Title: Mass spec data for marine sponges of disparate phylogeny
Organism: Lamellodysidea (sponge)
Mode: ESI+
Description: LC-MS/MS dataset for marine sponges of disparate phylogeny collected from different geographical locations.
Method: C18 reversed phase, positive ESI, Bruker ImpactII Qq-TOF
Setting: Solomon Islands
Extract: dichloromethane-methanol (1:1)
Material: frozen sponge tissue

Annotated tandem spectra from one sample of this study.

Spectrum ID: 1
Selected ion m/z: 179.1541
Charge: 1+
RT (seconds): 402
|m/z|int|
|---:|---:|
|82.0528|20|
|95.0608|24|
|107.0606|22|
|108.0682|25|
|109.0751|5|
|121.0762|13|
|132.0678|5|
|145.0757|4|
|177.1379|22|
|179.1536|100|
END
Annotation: C11H19N2+; most likely C11H18N2 as [M+H]+. No structure assigned. (p = 0.86).
Possible structures for C11H18N2 [M+H]+ (probability): 2-heptylpyrazine, CCCCCCCc1cnccn1 0.05; 2-[(E)-oct-1-enyl]-1H-imidazole, CCCCCCC=Cc1ncc[nH]1 0.05; something else 0.90
Peak assignments: 95.0608: C5H7N2+ (loss of C6H12); 107.0606: C6H7N2+ (loss of C5H12); 108.0682: C6H8N2+•; 109.0751: C6H9N2+ (loss of C5H10); 121.0762: C7H9N2+ (loss of C4H10); 179.1536: precursor

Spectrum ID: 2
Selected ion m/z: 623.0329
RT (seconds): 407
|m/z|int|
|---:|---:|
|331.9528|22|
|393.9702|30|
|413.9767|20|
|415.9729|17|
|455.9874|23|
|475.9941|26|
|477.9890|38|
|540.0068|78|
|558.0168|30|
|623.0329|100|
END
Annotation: No confident match or formula.

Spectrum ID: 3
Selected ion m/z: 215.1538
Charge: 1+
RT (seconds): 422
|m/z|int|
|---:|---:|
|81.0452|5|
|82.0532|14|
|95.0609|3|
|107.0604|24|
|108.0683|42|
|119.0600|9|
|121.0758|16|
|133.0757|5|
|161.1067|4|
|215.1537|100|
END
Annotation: C14H19N2+; most likely C14H18N2 as [M+H]+. No structure assigned. (p = 0.73).
Peak assignments: 81.0452: C4H5N2+; 95.0609: C5H7N2+; 107.0604: C6H7N2+; 108.0683: C6H8N2+•; 119.0600: C7H7N2+ (loss of C7H12); 121.0758: C7H9N2+ (loss of C7H10); 133.0757: C8H9N2+ (loss of C6H10); 161.1067: C10H13N2+ (loss of C4H6); 215.1537: precursor
